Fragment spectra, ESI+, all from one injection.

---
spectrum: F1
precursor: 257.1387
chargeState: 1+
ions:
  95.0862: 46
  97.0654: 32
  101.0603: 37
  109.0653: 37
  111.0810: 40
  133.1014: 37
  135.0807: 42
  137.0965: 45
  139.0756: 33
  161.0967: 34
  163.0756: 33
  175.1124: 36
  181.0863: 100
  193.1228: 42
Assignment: C13H21O5+; most likely C13H20O5 as [M+H]+. No structure assigned. (p = 0.81). RT 9.7 min.

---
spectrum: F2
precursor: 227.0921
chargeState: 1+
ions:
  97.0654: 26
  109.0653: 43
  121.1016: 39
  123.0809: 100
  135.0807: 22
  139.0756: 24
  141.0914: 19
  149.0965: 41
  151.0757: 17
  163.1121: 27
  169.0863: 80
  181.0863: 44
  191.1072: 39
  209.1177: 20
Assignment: Peaks explained: 181.0863 C10H13O3+, 169.0863 C9H13O3+, 109.0653 C7H9O+. C11H15O5+; most likely C11H14O5 as [M+H]+. No structure assigned. (p = 0.92). RT 9.8 min.

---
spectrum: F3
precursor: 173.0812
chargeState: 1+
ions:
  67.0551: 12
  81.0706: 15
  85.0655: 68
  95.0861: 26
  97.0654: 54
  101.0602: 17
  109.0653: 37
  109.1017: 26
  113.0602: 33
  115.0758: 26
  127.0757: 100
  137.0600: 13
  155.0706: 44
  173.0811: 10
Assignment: Peaks explained: 127.0757 C7H11O2+, 85.0655 C5H9O+. The ion is C8H13O4+. (p = 1.00). RT 9.8 min.

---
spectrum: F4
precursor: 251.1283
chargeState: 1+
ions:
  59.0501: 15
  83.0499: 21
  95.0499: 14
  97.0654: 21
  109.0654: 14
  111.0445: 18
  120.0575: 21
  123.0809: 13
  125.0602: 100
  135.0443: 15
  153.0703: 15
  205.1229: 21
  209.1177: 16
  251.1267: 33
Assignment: Fragments: 125.0602 C7H9O2+, 83.0499 C5H7O+. C14H19O4+; most likely C14H18O4 as [M+H]+. No structure assigned. (p = 0.86). RT 9.9 min.

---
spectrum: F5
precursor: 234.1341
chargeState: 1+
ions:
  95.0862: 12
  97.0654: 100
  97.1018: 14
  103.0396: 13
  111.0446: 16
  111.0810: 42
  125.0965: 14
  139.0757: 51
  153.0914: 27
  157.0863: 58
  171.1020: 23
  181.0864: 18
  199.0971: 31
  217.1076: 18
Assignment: Assigned ions: 157.0863 C8H13O3+, 97.0654 C6H9O+. The ion is C10H20NO5+. (p = 1.00). RT 9.9 min.

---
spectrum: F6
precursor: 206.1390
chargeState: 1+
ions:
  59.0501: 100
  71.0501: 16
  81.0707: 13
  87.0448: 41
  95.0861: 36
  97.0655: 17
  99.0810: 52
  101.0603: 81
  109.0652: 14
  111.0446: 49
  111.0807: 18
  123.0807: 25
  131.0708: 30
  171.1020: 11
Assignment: Fragment formulas: 111.0446 C6H7O2+, 101.0603 C5H9O2+, 99.0810 C6H11O+, 59.0501 C3H7O+. The ion is C9H20NO4+. (p = 1.00). RT 9.9 min.

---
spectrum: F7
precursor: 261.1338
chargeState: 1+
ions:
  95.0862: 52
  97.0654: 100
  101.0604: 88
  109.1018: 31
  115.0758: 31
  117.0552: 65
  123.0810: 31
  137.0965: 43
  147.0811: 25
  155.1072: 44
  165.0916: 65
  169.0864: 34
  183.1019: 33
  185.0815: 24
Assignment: Assigned ions: 101.0604 C5H9O2+, 97.0654 C6H9O+. The ion is C12H21O6+. (p = 0.97). RT 10.0 min.

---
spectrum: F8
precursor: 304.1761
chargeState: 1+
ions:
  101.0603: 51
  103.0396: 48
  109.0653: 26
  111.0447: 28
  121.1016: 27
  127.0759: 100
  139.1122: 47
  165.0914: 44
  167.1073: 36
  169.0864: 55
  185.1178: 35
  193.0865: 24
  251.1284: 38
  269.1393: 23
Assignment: Fragment formulas: 169.0864 C9H13O3+, 165.0914 C10H13O2+, 139.1122 C9H15O+, 127.0759 C7H11O2+, 103.0396 C4H7O3+, 101.0603 C5H9O2+. C14H26NO6+; most likely C14H22O6 as [M+NH4]+. No structure assigned. (p = 0.96). RT 10.0 min.

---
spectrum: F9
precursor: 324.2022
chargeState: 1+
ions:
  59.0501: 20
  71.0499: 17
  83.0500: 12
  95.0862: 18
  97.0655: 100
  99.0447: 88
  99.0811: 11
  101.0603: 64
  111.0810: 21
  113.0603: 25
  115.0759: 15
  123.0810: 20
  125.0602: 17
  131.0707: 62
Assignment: Fragments: 101.0603 C5H9O2+, 99.0447 C5H7O2+, 97.0655 C6H9O+. C14H30NO7+; most likely C14H26O7 as [M+NH4]+. No structure assigned. (p = 0.91). RT 10.0 min.

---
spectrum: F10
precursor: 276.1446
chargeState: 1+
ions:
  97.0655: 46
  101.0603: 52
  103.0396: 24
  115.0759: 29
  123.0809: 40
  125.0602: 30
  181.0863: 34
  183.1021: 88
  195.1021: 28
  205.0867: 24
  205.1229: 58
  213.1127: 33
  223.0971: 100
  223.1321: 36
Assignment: Fragment formulas: 223.0971 C12H15O4+, 183.1021 C10H15O3+, 101.0603 C5H9O2+. C12H22NO6+; most likely C12H18O6 as [M+NH4]+. No structure assigned. (p = 0.96). RT 10.0 min.

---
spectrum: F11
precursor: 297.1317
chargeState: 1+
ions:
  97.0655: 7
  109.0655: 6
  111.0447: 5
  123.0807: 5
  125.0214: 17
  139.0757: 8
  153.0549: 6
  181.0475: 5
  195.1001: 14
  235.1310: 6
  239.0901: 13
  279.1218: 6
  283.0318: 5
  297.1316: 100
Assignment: Peaks explained: 239.0901 C10H16NaO5+, 195.1001 C9H16NaO3+, 153.0549 C8H9O3+, 139.0757 C8H11O2+, 125.0214 C4H6NaO3+, 97.0655 C6H9O+. C13H22NaO6+; most likely C13H22O6 as [M+Na]+. No structure assigned. (p = 0.94). RT 10.1 min.

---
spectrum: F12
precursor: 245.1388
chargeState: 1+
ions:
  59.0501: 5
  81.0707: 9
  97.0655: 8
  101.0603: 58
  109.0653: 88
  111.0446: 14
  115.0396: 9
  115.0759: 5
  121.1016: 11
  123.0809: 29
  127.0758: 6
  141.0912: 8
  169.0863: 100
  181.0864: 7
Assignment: Peaks explained: 169.0863 C9H13O3+, 121.1016 C9H13+, 111.0446 C6H7O2+, 109.0653 C7H9O+, 101.0603 C5H9O2+, 81.0707 C6H9+. The ion is C12H21O5+. (p = 0.98). RT 10.1 min.

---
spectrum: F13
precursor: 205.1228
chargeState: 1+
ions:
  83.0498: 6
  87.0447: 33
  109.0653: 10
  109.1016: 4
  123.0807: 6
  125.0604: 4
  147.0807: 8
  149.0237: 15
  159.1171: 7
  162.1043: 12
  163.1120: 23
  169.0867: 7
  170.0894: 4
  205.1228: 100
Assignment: Fragment formulas: 163.1120 C11H15O+, 147.0807 C10H11O+, 109.0653 C7H9O+, 87.0447 C4H7O2+. The ion is C13H17O2+. (p = 0.99). RT 10.1 min.

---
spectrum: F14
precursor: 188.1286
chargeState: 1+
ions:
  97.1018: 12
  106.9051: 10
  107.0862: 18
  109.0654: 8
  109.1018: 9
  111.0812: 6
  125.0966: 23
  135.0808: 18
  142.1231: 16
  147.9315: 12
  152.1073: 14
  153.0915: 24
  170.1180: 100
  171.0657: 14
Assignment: Peaks explained: 170.1180 C9H16NO2+, 153.0915 C9H13O2+, 125.0966 C8H13O+, 107.0862 C8H11+. C9H18NO3+; most likely C9H17NO3 as [M+H]+. No structure assigned. Likely class: Fatty Acyls. (p = 0.94). RT 10.1 min.
Structure candidates for C9H17NO3 [M+H]+, most likely first: 52% 9-amino-9-oxononanoic acid, NC(=O)CCCCCCCC(=O)O | 7% 8-amino-7-oxononanoic acid, CC(N)C(=O)CCCCCC(=O)O | 5% 8-amino-2-methyl-8-oxooctanoic acid, CC(CCCCCC(N)=O)C(=O)O | 36% none of these

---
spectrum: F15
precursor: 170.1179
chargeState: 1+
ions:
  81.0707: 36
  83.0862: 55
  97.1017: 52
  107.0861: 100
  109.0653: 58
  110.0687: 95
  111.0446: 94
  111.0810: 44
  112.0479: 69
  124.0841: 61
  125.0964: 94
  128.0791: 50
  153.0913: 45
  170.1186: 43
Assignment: Fragments: 125.0964 C8H13O+, 111.0446 C6H7O2+, 107.0861 C8H11+. The ion is C9H16NO2+. (p = 1.00). RT 10.1 min.

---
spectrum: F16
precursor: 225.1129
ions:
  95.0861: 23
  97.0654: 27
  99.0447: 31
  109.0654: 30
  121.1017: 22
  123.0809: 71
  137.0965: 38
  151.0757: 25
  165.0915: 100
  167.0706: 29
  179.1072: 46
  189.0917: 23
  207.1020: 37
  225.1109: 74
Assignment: Unknown. RT 10.1 min.

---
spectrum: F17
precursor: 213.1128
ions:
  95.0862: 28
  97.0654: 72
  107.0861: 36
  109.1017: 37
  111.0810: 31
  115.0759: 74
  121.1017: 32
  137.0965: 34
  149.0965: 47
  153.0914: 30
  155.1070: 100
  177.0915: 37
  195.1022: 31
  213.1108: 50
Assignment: Unassigned. RT 10.1 min.

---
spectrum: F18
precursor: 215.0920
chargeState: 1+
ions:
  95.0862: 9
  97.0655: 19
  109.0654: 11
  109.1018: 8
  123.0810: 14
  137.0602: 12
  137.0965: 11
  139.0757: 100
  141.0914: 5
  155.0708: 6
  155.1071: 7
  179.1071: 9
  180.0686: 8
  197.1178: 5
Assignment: Fragments: 139.0757 C8H11O2+, 137.0965 C9H13O+, 137.0602 C8H9O2+, 97.0655 C6H9O+. The ion is C10H15O5+. (p = 0.99). RT 10.2 min.

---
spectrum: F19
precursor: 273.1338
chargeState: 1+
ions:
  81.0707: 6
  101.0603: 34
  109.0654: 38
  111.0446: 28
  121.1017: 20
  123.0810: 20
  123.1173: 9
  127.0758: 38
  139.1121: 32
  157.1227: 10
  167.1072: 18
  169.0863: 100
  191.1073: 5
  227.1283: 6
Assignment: C13H21O6+; most likely C13H20O6 as [M+H]+. No structure assigned. (p = 0.91). RT 10.2 min.

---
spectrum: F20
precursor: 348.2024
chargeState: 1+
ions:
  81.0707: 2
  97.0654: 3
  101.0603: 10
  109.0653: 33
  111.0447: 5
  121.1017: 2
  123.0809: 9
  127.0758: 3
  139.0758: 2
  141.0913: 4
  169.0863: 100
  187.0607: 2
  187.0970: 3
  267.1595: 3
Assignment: Assigned ions: 169.0863 C9H13O3+, 111.0447 C6H7O2+, 109.0653 C7H9O+, 101.0603 C5H9O2+. C16H30NO7+; most likely C16H26O7 as [M+NH4]+. No structure assigned. (p = 0.97). RT 10.2 min.

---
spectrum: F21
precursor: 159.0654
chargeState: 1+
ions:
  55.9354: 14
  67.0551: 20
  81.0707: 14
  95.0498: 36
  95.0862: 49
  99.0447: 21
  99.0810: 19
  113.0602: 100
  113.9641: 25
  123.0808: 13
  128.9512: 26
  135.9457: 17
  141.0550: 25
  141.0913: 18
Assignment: Peaks explained: 141.0550 C7H9O3+, 113.0602 C6H9O2+, 99.0447 C5H7O2+, 95.0498 C6H7O+, 81.0707 C6H9+, 67.0551 C5H7+. The ion is C7H11O4+. (p = 0.99). RT 10.3 min.

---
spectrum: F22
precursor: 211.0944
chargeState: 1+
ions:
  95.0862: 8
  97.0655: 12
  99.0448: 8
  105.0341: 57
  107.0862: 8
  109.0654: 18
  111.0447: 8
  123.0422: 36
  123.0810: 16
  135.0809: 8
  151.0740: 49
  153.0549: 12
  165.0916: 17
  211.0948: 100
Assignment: Assigned ions: 151.0740 C7H12NaO2+, 105.0341 C7H5O+. C9H16NaO4+; most likely C9H16O4 as [M+Na]+. No structure assigned. (p = 0.94). RT 10.3 min.

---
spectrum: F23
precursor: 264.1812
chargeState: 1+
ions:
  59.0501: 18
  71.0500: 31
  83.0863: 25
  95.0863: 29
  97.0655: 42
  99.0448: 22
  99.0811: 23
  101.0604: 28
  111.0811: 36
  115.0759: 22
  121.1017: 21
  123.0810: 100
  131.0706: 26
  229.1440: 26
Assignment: C12H26NO5+; most likely C12H22O5 as [M+NH4]+. No structure assigned. (p = 0.97). RT 10.3 min.

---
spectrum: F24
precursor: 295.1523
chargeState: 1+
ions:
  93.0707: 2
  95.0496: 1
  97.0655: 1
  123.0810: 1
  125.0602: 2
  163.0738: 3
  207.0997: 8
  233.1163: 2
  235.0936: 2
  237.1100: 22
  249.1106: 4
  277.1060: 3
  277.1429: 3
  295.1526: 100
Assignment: The ion is C14H24NaO5+. Another ion of the same compound would help confirm this. (p = 0.96). RT 10.3 min.

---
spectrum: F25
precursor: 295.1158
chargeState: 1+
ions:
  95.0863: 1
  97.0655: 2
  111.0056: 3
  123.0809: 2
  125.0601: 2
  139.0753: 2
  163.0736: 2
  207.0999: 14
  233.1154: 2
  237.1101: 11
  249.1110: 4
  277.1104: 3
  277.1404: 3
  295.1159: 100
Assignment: The ion is C13H20NaO6+. Another ion of the same compound would help confirm this. (p = 0.97). RT 10.3 min.

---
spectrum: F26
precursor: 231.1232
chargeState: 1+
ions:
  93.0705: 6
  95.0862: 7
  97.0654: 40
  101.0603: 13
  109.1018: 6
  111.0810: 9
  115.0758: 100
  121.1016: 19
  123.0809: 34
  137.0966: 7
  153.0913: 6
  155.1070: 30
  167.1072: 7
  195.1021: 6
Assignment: C11H19O5+; most likely C11H18O5 as [M+H]+. No structure assigned. (p = 0.80). RT 10.4 min.

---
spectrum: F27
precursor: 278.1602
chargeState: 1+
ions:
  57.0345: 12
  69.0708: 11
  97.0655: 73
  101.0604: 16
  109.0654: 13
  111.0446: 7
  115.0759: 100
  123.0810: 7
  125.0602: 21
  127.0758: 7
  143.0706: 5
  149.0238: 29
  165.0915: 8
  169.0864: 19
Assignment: Peaks explained: 149.0238 C8H5O3+, 125.0602 C7H9O2+, 115.0759 C6H11O2+, 97.0655 C6H9O+. C12H24NO6+; most likely C12H20O6 as [M+NH4]+. No structure assigned. (p = 0.91). RT 10.4 min.

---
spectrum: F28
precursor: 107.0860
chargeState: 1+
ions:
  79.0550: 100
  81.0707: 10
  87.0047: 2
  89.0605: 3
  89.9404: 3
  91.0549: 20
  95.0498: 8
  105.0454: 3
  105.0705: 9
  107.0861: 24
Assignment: Assigned ions: 91.0549 C7H7+, 81.0707 C6H9+, 79.0550 C6H7+. Best ion formula, uncertain: C8H11+. (p = 0.82). RT 10.4 min.

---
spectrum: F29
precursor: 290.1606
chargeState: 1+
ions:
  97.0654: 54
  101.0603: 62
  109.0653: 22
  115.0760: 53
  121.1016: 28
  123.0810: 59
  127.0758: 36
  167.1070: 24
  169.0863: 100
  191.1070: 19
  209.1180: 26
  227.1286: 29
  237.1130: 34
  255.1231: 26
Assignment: Fragments: 169.0863 C9H13O3+, 101.0603 C5H9O2+, 97.0654 C6H9O+. The ion is C13H24NO6+. (p = 0.98). RT 10.5 min.

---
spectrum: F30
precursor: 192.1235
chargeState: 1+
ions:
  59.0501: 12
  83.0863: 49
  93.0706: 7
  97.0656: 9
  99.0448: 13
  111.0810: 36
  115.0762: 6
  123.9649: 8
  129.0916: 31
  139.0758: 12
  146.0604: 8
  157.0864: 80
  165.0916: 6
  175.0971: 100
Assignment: Main product ions: 175.0971 C8H15O4+, 157.0864 C8H13O3+, 83.0863 C6H11+. C8H18NO4+; most likely C8H14O4 as [M+NH4]+. No structure assigned. (p = 0.95). RT 10.5 min.

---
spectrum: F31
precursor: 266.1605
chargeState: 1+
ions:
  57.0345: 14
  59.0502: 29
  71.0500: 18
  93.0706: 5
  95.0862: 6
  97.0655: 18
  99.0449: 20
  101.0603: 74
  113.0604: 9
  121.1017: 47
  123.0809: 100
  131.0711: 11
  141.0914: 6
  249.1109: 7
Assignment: Peaks explained: 121.1017 C9H13+, 101.0603 C5H9O2+. C11H24NO6+; most likely C11H20O6 as [M+NH4]+. No structure assigned. (p = 0.91). RT 10.5 min.

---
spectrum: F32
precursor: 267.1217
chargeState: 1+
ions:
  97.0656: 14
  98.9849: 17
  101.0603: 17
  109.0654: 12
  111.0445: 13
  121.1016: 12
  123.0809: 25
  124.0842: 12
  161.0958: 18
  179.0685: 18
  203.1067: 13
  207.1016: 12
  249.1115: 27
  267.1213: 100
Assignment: The ion is C12H20NaO5+. Another ion of the same compound would help confirm this. (p = 0.94). RT 10.5 min.

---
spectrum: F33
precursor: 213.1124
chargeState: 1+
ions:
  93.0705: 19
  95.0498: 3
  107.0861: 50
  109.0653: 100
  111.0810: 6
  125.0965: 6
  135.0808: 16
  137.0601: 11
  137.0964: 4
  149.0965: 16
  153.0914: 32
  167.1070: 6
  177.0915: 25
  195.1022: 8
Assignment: Fragment formulas: 153.0914 C9H13O2+, 109.0653 C7H9O+, 107.0861 C8H11+. The ion is C11H17O4+. (p = 1.00). RT 10.5 min.

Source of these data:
Source given for the study: C57BL/6
Instrument: Q-Exactive
Study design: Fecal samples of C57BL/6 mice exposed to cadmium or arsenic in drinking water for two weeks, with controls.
Method: nanoLC Q-Exactive positive DDA
Project: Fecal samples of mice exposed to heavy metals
